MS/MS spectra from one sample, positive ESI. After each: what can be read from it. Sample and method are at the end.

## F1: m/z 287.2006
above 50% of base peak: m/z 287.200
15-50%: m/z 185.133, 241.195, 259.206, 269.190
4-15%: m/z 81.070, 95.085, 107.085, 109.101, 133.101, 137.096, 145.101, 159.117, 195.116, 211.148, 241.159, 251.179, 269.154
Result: Ion formula C19H27O2+; adduct and structure open. Confidence 0.99. Eluted at 3.1 min.
Assigned peaks: 81.070 = C6H9+ | 95.085 = C7H11+ (loss of C12H16O2) | 107.085 = C8H11+ (loss of C11H16O2) | 109.101 = C8H13+ (loss of C11H14O2) | 133.101 = C10H13+ (loss of C9H14O2) | 137.096 = C9H13O+ (loss of C10H14O) | 145.101 = C11H13+ (loss of C8H14O2) | 159.117 = C12H15+ (loss of C7H12O2) | 185.133 = C14H17+ (loss of C5H10O2) | 211.148 = C16H19+ (loss of C3H8O2) | 241.159 = C17H21O+ (loss of C2H6O) | 241.195 = C18H25+ (loss of CH2O2) | 251.179 = C19H23+ (loss of 2 H2O) | 259.206 = C18H27O+ (loss of CO) | 269.190 = C19H25O+ (loss of H2O) | 287.200 = C19H27O2+ (precursor)

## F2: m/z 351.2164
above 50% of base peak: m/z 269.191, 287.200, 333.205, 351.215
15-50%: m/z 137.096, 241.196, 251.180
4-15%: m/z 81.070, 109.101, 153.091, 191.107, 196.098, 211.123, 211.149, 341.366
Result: Likely formula C20H30O5 ([M+H]+, ion C20H31O5+). Likely class: Prenol lipids. Confidence 0.89. Eluted at 3.1 min.
Assigned peaks: 81.070 = C6H9+ | 109.101 = C8H13+ | 137.096 = C9H13O+ | 153.091 = C9H13O2+ (loss of C11H18O3) | 191.107 = C12H15O2+ (loss of C8H16O3) | 241.196 = C18H25+ (loss of C2H6O5) | 251.180 = C19H23+ (loss of CH8O5) | 269.191 = C19H25O+ (loss of CH6O4) | 287.200 = C19H27O2+ (loss of CH2O2 + H2O) | 333.205 = C20H29O4+ (loss of H2O) | 351.215 = C20H31O5+ (precursor)

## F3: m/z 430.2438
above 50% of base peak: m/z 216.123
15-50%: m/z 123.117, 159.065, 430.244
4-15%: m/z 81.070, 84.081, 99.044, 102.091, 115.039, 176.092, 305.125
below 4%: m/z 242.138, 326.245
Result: Ion formula C21H36NO8+; adduct and structure open. Likely class: Carboxylic acids and derivatives. Confidence 0.99. Eluted at 3.2 min.
Assigned peaks: 81.070 = C6H9+ | 84.081 = C5H10N+ | 99.044 = C5H7O2+ | 102.091 = C5H12NO+ | 115.039 = C5H7O3+ | 123.117 = C9H15+ | 159.065 = C7H11O4+ | 176.092 = C7H14NO4+ | 216.123 = C10H18NO4+ | 430.244 = C21H36NO8+ (precursor)

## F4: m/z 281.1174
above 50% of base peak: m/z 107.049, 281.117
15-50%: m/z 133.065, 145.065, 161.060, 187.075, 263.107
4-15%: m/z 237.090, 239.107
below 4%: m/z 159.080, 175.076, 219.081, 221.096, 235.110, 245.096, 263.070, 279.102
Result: Ion formula C18H17O3+; adduct and structure open. Confidence 1.00. Eluted at 3.3 min.
Assigned peaks: 107.049 = C7H7O+ (loss of C11H10O2) | 133.065 = C9H9O+ (loss of C9H8O2) | 145.065 = C10H9O+ (loss of C8H8O2) | 161.060 = C10H9O2+ (loss of C8H8O) | 187.075 = C12H11O2+ (loss of C6H6O) | 237.090 = C16H13O2+ (loss of C2H4O) | 239.107 = C16H15O2+ (loss of C2H2O) | 263.107 = C18H15O2+ (loss of H2O) | 281.117 = C18H17O3+ (precursor)

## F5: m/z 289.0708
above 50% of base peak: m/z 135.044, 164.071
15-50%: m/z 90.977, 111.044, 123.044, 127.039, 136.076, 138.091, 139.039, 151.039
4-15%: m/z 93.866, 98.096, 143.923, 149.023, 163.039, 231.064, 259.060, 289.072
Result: Likely formula C15H12O6 ([M+H]+, ion C15H13O6+). Confidence 0.93. Eluted at 3.1 min.
Chance of each structure for C15H12O6 [M+H]+: Oc1ccc2c(c1)OC1c3c(O)cc(O)cc3OC2C1O 18% | 2-(1,3-benzodioxol-5-yl)-1-(2,4,6-trihydroxyphenyl)ethanone, O=C(Cc1ccc2c(c1)OCO2)c1c(O)cc(O)cc1O 13% | O=C1C=CC(C2Oc3cc(O)cc(O)c3CC2O)=CC1=O 7% | 4-(5,7-dihydroxy-2H-chromen-3-yl)benzene-1,2,3-triol, Oc1cc(O)c2c(c1)OCC(c1ccc(O)c(O)c1O)=C2 4% | none of these 58%
Assigned peaks: 111.044 = C6H7O2+ (loss of C9H6O4) | 123.044 = C7H7O2+ (loss of C8H6O4) | 127.039 = C6H7O3+ (loss of C9H6O3) | 135.044 = C8H7O2+ (loss of C7H6O4) | 139.039 = C7H7O3+ (loss of C8H6O3) | 149.023 = C8H5O3+ (loss of C7H8O3) | 151.039 = C8H7O3+ (loss of C7H6O3) | 163.039 = C9H7O3+ (loss of C6H6O3) | 259.060 = C14H11O5+ (loss of CH2O) | 289.072 = C15H13O6+ (precursor)

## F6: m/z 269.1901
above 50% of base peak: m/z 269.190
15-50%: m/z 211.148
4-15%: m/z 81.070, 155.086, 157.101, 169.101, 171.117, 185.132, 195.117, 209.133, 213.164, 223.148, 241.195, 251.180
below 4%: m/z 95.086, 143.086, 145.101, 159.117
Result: Ion formula C19H25O+; adduct and structure open. Confidence 1.00. Eluted at 3.1 min.
Assigned peaks: 81.070 = C6H9+ (loss of C13H16O) | 95.086 = C7H11+ (loss of C12H14O) | 143.086 = C11H11+ (loss of C8H14O) | 145.101 = C11H13+ (loss of C8H12O) | 155.086 = C12H11+ (loss of C7H14O) | 157.101 = C12H13+ (loss of C7H12O) | 159.117 = C12H15+ (loss of C7H10O) | 169.101 = C13H13+ (loss of C6H12O) | 171.117 = C13H15+ (loss of C6H10O) | 185.132 = C14H17+ (loss of C5H8O) | 195.117 = C15H15+ (loss of C4H10O) | 209.133 = C16H17+ (loss of C3H8O) | 211.148 = C16H19+ (loss of C3H6O) | 213.164 = C16H21+ (loss of C3H4O) | 223.148 = C17H19+ (loss of C2H6O) | 241.195 = C18H25+ (loss of CO) | 251.180 = C19H23+ (loss of H2O) | 269.190 = C19H25O+ (precursor)

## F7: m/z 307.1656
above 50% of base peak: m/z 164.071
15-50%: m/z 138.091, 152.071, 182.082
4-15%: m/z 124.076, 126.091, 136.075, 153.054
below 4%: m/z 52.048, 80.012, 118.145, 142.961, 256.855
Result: Ion formula C16H23N2O4+; adduct and structure open. Confidence 0.99. Eluted at 3.1 min.
Assigned peaks: 124.076 = C7H10NO+ (loss of C9H13NO3) | 126.091 = C7H12NO+ (loss of C9H11NO3) | 136.075 = C8H10NO+ (loss of C8H13NO3) | 138.091 = C8H12NO+ (loss of C8H11NO3) | 152.071 = C8H10NO2+ (loss of C8H13NO2) | 153.054 = C8H9O3+ (loss of C8H14N2O) | 164.071 = C9H10NO2+ (loss of C7H13NO2) | 182.082 = C9H12NO3+ (loss of C7H11NO)

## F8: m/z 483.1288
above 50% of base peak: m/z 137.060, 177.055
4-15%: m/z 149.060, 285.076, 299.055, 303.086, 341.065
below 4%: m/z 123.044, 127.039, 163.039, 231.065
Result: Likely formula C25H22O10 ([M+H]+, ion C25H23O10+). Confidence 0.96. Eluted at 3.3 min.
Assigned peaks: 137.060 = C8H9O2+ | 149.060 = C9H9O2+ | 177.055 = C10H9O3+ | 285.076 = C16H13O5+ (loss of C9H10O5) | 299.055 = C16H11O6+ (loss of C9H12O4) | 303.086 = C16H15O6+ (loss of C9H8O4) | 341.065 = C18H13O7+ (loss of C7H10O3)

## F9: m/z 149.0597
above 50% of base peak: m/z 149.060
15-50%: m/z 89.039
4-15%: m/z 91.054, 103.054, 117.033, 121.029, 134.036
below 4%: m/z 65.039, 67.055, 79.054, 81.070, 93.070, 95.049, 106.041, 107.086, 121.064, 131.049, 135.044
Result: Ion formula C9H9O2+; adduct and structure open. Confidence 1.00. Eluted at 3.3 min.
Assigned peaks: 65.039 = C5H5+ (loss of C4H4O2) | 67.055 = C5H7+ (loss of C4H2O2) | 79.054 = C6H7+ (loss of C3H2O2) | 89.039 = C7H5+ (loss of C2H4O2) | 91.054 = C7H7+ (loss of C2H2O2) | 93.070 = C7H9+ (loss of C2O2) | 95.049 = C6H7O+ (loss of C3H2O) | 103.054 = C8H7+ (loss of CH2O2) | 106.041 = C7H6O+• | 117.033 = C8H5O+ (loss of CH4O) | 121.029 = C7H5O2+ (loss of C2H4) | 121.064 = C8H9O+ (loss of CO) | 131.049 = C9H7O+ (loss of H2O) | 134.036 = C8H6O2+• | 135.044 = C8H7O2+ (loss of CH2) | 149.060 = C9H9O2+ (precursor)

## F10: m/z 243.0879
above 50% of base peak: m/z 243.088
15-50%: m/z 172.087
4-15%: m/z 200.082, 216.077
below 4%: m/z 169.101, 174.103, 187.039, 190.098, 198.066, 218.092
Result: C12H10N4O2, seen as [M+H]+. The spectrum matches lumichrome, Cc1cc2nc3[nH]c(=O)[nH]c(=O)c3nc2cc1C (MSI level 2). (Organoheterocyclic compounds / Pteridines and derivatives). Eluted at 3.3 min.
Assigned peaks: 172.087 = C10H10N3+ (loss of C2HNO2) | 198.066 = C11H8N3O+ (loss of CH3NO) | 200.082 = C11H10N3O+ (loss of HNCO) | 216.077 = C11H10N3O2+ (loss of HCN) | 243.088 = C12H11N4O2+ (precursor)

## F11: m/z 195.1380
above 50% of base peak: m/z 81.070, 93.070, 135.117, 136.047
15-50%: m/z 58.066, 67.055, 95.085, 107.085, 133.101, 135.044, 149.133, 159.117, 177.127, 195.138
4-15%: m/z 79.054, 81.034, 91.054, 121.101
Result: Ion formula C12H19O2+; adduct and structure open. Confidence 1.00. Eluted at 3.3 min.
Assigned peaks: 67.055 = C5H7+ (loss of C7H12O2) | 79.054 = C6H7+ (loss of C6H12O2) | 81.034 = C5H5O+ (loss of C7H14O) | 81.070 = C6H9+ (loss of C6H10O2) | 91.054 = C7H7+ (loss of C5H12O2) | 93.070 = C7H9+ (loss of C5H10O2) | 95.085 = C7H11+ (loss of C5H8O2) | 107.085 = C8H11+ (loss of C4H8O2) | 121.101 = C9H13+ (loss of C3H6O2) | 133.101 = C10H13+ (loss of C2H6O2) | 135.117 = C10H15+ (loss of C2H4O2) | 149.133 = C11H17+ (loss of CH2O2) | 159.117 = C12H15+ (loss of 2 H2O) | 177.127 = C12H17O+ (loss of H2O) | 195.138 = C12H19O2+ (precursor)

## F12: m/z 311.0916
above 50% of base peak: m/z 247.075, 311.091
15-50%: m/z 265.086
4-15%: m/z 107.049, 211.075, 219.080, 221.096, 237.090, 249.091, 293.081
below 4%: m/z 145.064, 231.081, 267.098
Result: Likely formula C18H14O5 ([M+H]+, ion C18H15O5+). Confidence 0.97. Eluted at 3.2 min.
Assigned peaks: 107.049 = C7H7O+ | 211.075 = C14H11O2+ (loss of C4H4O3) | 219.080 = C16H11O+ (loss of C2H4O4) | 221.096 = C16H13O+ (loss of C2H2O4) | 237.090 = C16H13O2+ (loss of C2H2O3) | 247.075 = C17H11O2+ (loss of CH2O2 + H2O) | 249.091 = C17H13O2+ (loss of CH2O3) | 265.086 = C17H13O3+ (loss of CH2O2) | 293.081 = C18H13O4+ (loss of H2O) | 311.091 = C18H15O5+ (precursor)

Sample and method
Source given for the study: environmental samples
Instrument: Q Exactive
Sample: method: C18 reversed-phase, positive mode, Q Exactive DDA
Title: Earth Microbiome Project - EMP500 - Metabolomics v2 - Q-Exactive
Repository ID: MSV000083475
